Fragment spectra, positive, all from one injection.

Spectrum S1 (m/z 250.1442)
250.1442 / 100 [precursor],
232.1333 / 13 [C14H18NO2+ (H2O lost)],
232.0969 / 4,
215.0923 / 3,
214.1225 / 3 [C14H16NO+ (2 H2O lost)],
204.1382 / 3 [C13H18NO+ (CH2O2 lost)],
197.0809 / 5,
190.1225 / 5 [C12H16NO+ (C2H4O2 lost)],
176.1069 / 3 [C11H14NO+ (C3H6O2 lost)],
155.0704 / 2 [C8H11O3+ (C6H9N lost)]
Annotation: Composition C14H20NO3+; not identified further. Estimated probability 0.99. Eluted at 122 s.

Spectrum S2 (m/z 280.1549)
280.1549 / 100 [precursor],
262.1444 / 5 [C15H20NO3+ (H2O lost)],
262.1082 / 5,
262.0714 / 2,
244.1333 / 1 [C15H18NO2+ (2 H2O lost)],
234.1486 / 3 [C14H20NO2+ (CH2O2 lost)],
182.1175 / 2 [C10H16NO2+ (C5H6O2 lost)],
164.0708 / 2 [C9H10NO2+ (C6H12O2 lost)],
109.0650 / 2 [C7H9O+ (C8H13NO3 lost)],
86.0966 / 2 [C5H12N+ (C10H10O4 lost)]
Annotation: Composition C15H22NO4+; not identified further. Estimated probability 0.95. Eluted at 123 s.

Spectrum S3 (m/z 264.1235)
264.1238 / 100 [precursor],
246.1499 / 6,
246.1129 / 15 [C14H16NO3+ (H2O lost)],
229.1074 / 3,
218.1177 / 5 [C13H16NO2+ (CH2O2 lost)],
211.0967 / 5 [C11H15O4+ (C3H3N lost)],
193.0859 / 3 [C11H13O3+ (C3H5NO lost)],
160.1123 / 3 [C11H14N+ (C3H4O4 lost)],
151.0756 / 8 [C9H11O2+ (C5H7NO2 lost)],
99.0441 / 3 [C5H7O2+ (C9H11NO2 lost)]
Annotation: Composition C14H18NO4+; not identified further. Estimated probability 0.99. Eluted at 123 s.

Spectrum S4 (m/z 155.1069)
155.1068 / 100 [precursor],
137.0963 / 21 [C9H13O+ (H2O lost)],
109.1013 / 16 [C8H13+ (CH2O2 lost)],
109.0649 / 50 [C7H9O+ (C2H6O lost)],
99.0441 / 57 [C5H7O2+ (C4H8 lost)],
97.0649 / 99 [C6H9O+ (C3H6O lost)],
95.0856 / 42 [C7H11+ (C2H4O2 lost)],
95.0493 / 24 [C6H7O+ (C3H8O lost)],
93.0700 / 21 [C7H9+ (C2H6O2 lost)],
85.0650 / 15 [C5H9O+ (C4H6O lost)]
Annotation: Likely formula C9H14O2 ([M+H]+, ion C9H15O2+). Estimated probability 0.96. Eluted at 124 s.
Chance of each structure for C9H14O2 [M+H]+: 0.09 4-Oxo-2-nonenal, CCCCCC(=O)C=CC=O; 0.06 3Z-Nonen-2,5-dione, CCCCC(=O)C=CC(C)=O; 0.05 5-pentyl-3H-furan-2-one, CCCCCC1=CCC(=O)O1; 0.03 (5-butylfuran-2-yl)methanol, CCCCc1ccc(CO)o1; 0.77 not listed

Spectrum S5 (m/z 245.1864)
245.1862 / 100 [precursor],
227.1756 / 10 [C12H23N2O2+ (H2O lost)],
210.1489 / 4 [C12H20NO2+ (H2O + NH3 lost)],
209.1650 / 22 [C12H21N2O+ (2 H2O lost)],
117.1387 / 7 [C6H17N2+ (C6H8O3 lost)],
111.0440 / 2,
100.1121 / 97 [C6H14N+ (C6H11NO3 lost)],
83.0857 / 5 [C6H11+ (C6H14N2O3 lost)]
Annotation: Likely formula C12H24N2O3 ([M+H]+, ion C12H25N2O3+). Estimated probability 0.99. Eluted at 124 s.
Chance of each structure for C12H24N2O3 [M+H]+: 0.22 6-(6-aminohexylamino)-6-oxohexanoic acid, NCCCCCCNC(=O)CCCCC(=O)O (in silico); 0.78 not listed

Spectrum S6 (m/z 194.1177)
194.1174 / 100 [precursor],
176.1069 / 32 [C11H14NO+ (H2O lost)],
176.0706 / 9,
166.0863 / 6 [C9H12NO2+ (C2H4 lost)],
148.1120 / 12 [C10H14N+ (CH2O2 lost)],
147.1168 / 13,
135.0441 / 13 [C8H7O2+ (C3H9N lost)],
134.0959 / 2 [C9H12N+ (C2H4O2 lost)],
91.0543 / 3 [C7H7+ (C4H9NO2 lost)],
88.0394 / 4 [C3H6NO2+ (C8H10 lost)]
Annotation: Composition C11H16NO2+; not identified further. Estimated probability 1.00. Eluted at 127 s.

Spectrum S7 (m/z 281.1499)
281.1503 / 100 [precursor],
263.1393 / 24 [C14H19N2O3+ (H2O lost)],
263.1033 / 6,
245.1286 / 24 [C14H17N2O2+ (2 H2O lost)],
235.1095 / 3,
221.0936 / 3,
219.1134 / 2 [C12H15N2O2+ (C2H6O2 lost)],
136.0756 / 2 [C8H10NO+ (C6H11NO3 lost)],
123.0792 / 7,
122.0712 / 2
Annotation: Composition C14H21N2O4+; not identified further. Estimated probability 0.99. Eluted at 128 s.
Chance of each structure for C14H20N2O4 [M+H]+: 0.15 NCCCC(NC(Cc1ccccc1)C(=O)O)C(=O)O; 0.09 2,5-bis(propylamino)terephthalic acid, CCCNc1cc(C(=O)O)c(NCCC)cc1C(=O)O; 0.76 not listed

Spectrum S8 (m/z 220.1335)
220.1330 / 100 [precursor],
185.1170 / 4,
185.0809 / 8,
167.0703 / 6,
155.1066 / 13 [C9H15O2+ (C4H3N lost)],
139.0753 / 5 [C8H11O2+ (C5H7N lost)],
127.0754 / 7 [C7H11O2+ (C6H7N lost)],
125.0597 / 5 [C7H9O2+ (C6H9N lost)],
109.0648 / 10 [C7H9O+ (C6H9NO lost)],
97.0648 / 6 [C6H9O+ (C7H9NO lost)]
Annotation: Composition C13H18NO2+; not identified further. Estimated probability 0.99. Eluted at 129 s.

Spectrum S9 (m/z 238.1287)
220.0965 / 2,
195.1227 / 17 [C8H19O5+ (HNCO lost)],
192.1016 / 2,
177.1122 / 2,
133.0859 / 10,
89.0597 / 21 [C4H9O2+ (C5H11NO4 lost)],
88.0394 / 100 [C3H6NO2+ (C6H14O4 lost)]
Annotation: Composition C9H20NO6+; not identified further. Class: Carboxylic acids and derivatives. Estimated probability 1.00. Eluted at 129 s.

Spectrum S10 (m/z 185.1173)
155.1067 / 34 [C9H15O2+ (CH2O lost)],
149.0598 / 55,
127.0753 / 25 [C7H11O2+ (C3H6O lost)],
125.0962 / 39 [C8H13O+ (C2H4O2 lost)],
125.0598 / 22 [C7H9O2+ (C3H8O lost)],
113.0961 / 71 [C7H13O+ (C3H4O2 lost)],
109.0649 / 100 [C7H9O+ (C3H8O2 lost)],
107.0856 / 21 [C8H11+ (C2H6O3 lost)],
97.0649 / 65 [C6H9O+ (C4H8O2 lost)],
95.0856 / 31 [C7H11+ (C3H6O3 lost)]
Annotation: Composition C10H17O3+; not identified further. Estimated probability 1.00. Eluted at 129 s.

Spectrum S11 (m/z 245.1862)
245.1860 / 100 [precursor],
227.1754 / 11 [C12H23N2O2+ (H2O lost)],
210.1488 / 4 [C12H20NO2+ (H2O + NH3 lost)],
209.1649 / 22 [C12H21N2O+ (2 H2O lost)],
117.1386 / 8 [C6H17N2+ (C6H8O3 lost)],
111.0440 / 2,
100.1121 / 100 [C6H14N+ (C6H11NO3 lost)],
83.0857 / 5 [C6H11+ (C6H14N2O3 lost)]
Annotation: Likely formula C12H24N2O3 ([M+H]+, ion C12H25N2O3+). Estimated probability 0.99. Eluted at 130 s.
Chance of each structure for C12H24N2O3 [M+H]+: 0.22 6-(6-aminohexylamino)-6-oxohexanoic acid, NCCCCCCNC(=O)CCCCC(=O)O (in silico); 0.78 not listed

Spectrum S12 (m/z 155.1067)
155.1067 / 88 [precursor],
137.0962 / 17 [C9H13O+ (H2O lost)],
113.0961 / 15 [C7H13O+ (C2H2O lost)],
109.0648 / 32 [C7H9O+ (C2H6O lost)],
99.0441 / 48 [C5H7O2+ (C4H8 lost)],
97.0648 / 100 [C6H9O+ (C3H6O lost)],
95.0856 / 39 [C7H11+ (C2H4O2 lost)],
95.0492 / 19 [C6H7O+ (C3H8O lost)],
93.0699 / 13 [C7H9+ (C2H6O2 lost)],
85.0649 / 16 [C5H9O+ (C4H6O lost)]
Annotation: Composition C9H15O2+; not identified further. Estimated probability 1.00. Eluted at 130 s.

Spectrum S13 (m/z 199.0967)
199.0956 / 33 [precursor],
181.0858 / 33 [C10H13O3+ (H2O lost)],
153.0910 / 46 [C9H13O2+ (CH2O2 lost)],
139.0753 / 73 [C8H11O2+ (C2H4O2 lost)],
135.0804 / 56,
123.0440 / 58 [C7H7O2+ (C3H8O2 lost)],
109.0648 / 37 [C7H9O+ (C3H6O3 lost)],
99.0805 / 34 [C6H11O+ (C4H4O3 lost)],
95.0492 / 100 [C6H7O+ (C4H8O3 lost)],
93.0699 / 32 [C7H9+ (C3H6O4 lost)]
Annotation: Likely formula C10H14O4 ([M+H]+, ion C10H15O4+). Estimated probability 0.86. Eluted at 132 s.

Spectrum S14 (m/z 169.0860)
151.0754 / 23 [C9H11O2+ (H2O lost)],
141.0909 / 100 [C8H13O2+ (CO lost)],
123.0804 / 55,
111.0804 / 23 [C7H11O+ (C2H2O2 lost)],
111.0440 / 28 [C6H7O2+ (C3H6O lost)],
109.0648 / 87 [C7H9O+ (C2H4O2 lost)],
99.0804 / 18 [C6H11O+ (C3H2O2 lost)],
97.0648 / 17 [C6H9O+ (C3H4O2 lost)],
95.0855 / 29 [C7H11+ (C2H2O3 lost)],
81.0700 / 46 [C6H9+ (C3H4O3 lost)]
Annotation: Composition C9H13O3+; not identified further. Estimated probability 1.00. Eluted at 135 s.

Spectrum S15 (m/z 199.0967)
199.0949 / 44 [precursor],
163.0754 / 38 [C10H11O2+ (2 H2O lost)],
153.0910 / 42 [C9H13O2+ (CH2O2 lost)],
139.0753 / 84 [C8H11O2+ (C2H4O2 lost)],
135.0804 / 54,
123.0441 / 56 [C7H7O2+ (C3H8O2 lost)],
109.0648 / 38 [C7H9O+ (C3H6O3 lost)],
99.0805 / 35 [C6H11O+ (C4H4O3 lost)],
95.0492 / 100 [C6H7O+ (C4H8O3 lost)],
93.0700 / 41 [C7H9+ (C3H6O4 lost)]
Annotation: Likely formula C10H14O4 ([M+H]+, ion C10H15O4+). Estimated probability 0.85. Eluted at 138 s.

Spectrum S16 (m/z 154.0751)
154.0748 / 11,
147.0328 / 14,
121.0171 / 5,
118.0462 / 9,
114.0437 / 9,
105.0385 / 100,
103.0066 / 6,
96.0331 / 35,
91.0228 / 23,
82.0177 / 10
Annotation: Not annotated. Eluted at 138 s.

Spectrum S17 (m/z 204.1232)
187.0963 / 32 [C9H15O4+ (NH3 lost)],
169.0858 / 71 [C9H13O3+ (H2O + NH3 lost)],
151.0753 / 11 [C9H11O2+ (2 H2O + NH3 lost)],
141.0909 / 100 [C8H13O2+ (CH5NO2 lost)],
127.0752 / 24 [C7H11O2+ (C2H7NO2 lost)],
123.0803 / 15,
109.0648 / 31 [C7H9O+ (C2H9NO3 lost)],
99.0804 / 16 [C6H11O+ (C3H7NO3 lost)],
95.0855 / 6 [C7H11+ (C2H7NO4 lost)],
81.0700 / 32 [C6H9+ (C3H9NO4 lost)]
Annotation: Likely formula C9H14O4 ([M+NH4]+, ion C9H18NO4+). Estimated probability 0.94. Eluted at 142 s.

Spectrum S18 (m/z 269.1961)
251.1437 / 6,
251.1043 / 7,
251.0894 / 9,
211.0954 / 5,
135.1015 / 100 [C6H15O3+ (C6H14O3 lost)],
123.0804 / 6,
117.0912 / 10 [C6H13O2+ (C6H16O4 lost)],
109.0649 / 7 [C7H9O+ (C5H20O5 lost)],
99.0442 / 7 [C5H7O2+ (C7H22O4 lost)],
89.0598 / 37 [C4H9O2+ (C8H20O4 lost)]
Annotation: Composition C12H29O6+; not identified further. Class: Organooxygen compounds. Estimated probability 0.98. Eluted at 142 s.

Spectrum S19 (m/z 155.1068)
155.1066 / 96 [precursor],
137.0961 / 19 [C9H13O+ (H2O lost)],
127.0753 / 36 [C7H11O2+ (C2H4 lost)],
109.0648 / 35 [C7H9O+ (C2H6O lost)],
99.0440 / 56 [C5H7O2+ (C4H8 lost)],
97.0648 / 100 [C6H9O+ (C3H6O lost)],
95.0855 / 41 [C7H11+ (C2H4O2 lost)],
95.0492 / 30 [C6H7O+ (C3H8O lost)],
85.0649 / 21 [C5H9O+ (C4H6O lost)],
81.0700 / 15 [C6H9+ (C3H6O2 lost)]
Annotation: Likely formula C9H14O2 ([M+H]+, ion C9H15O2+). Estimated probability 0.96. Eluted at 143 s.
Chance of each structure for C9H14O2 [M+H]+: 0.09 4-Oxo-2-nonenal, CCCCCC(=O)C=CC=O; 0.06 3Z-Nonen-2,5-dione, CCCCC(=O)C=CC(C)=O; 0.05 5-pentyl-3H-furan-2-one, CCCCCC1=CCC(=O)O1; 0.03 (5-butylfuran-2-yl)methanol, CCCCc1ccc(CO)o1; 0.77 not listed

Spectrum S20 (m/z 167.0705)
167.0700 / 37 [precursor],
149.0600 / 54 [C9H9O2+ (H2O lost)],
125.0597 / 100 [C7H9O2+ (C2H2O lost)],
121.0648 / 53 [C8H9O+ (CH2O2 lost)],
109.0649 / 35 [C7H9O+ (C2H2O2 lost)],
107.0856 / 29,
97.0649 / 40 [C6H9O+ (C3H2O2 lost)],
93.0700 / 30 [C7H9+ (C2H2O3 lost)],
84.9599 / 91,
79.0544 / 22 [C6H7+ (C3H4O3 lost)]
Annotation: Composition C9H11O3+; not identified further. Estimated probability 1.00. Eluted at 144 s.

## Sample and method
Source given for the study: environmental samples
MS platform: Q Exactive
Preparation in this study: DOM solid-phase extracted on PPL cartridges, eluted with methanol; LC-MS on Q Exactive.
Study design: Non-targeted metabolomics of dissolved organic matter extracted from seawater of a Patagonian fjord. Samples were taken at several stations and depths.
Setting: water depth 2 m
Extract: PPL solid-phase extraction, methanol
Material: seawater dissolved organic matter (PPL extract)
Data set: DOM - Patagonia Fjord
MassIVE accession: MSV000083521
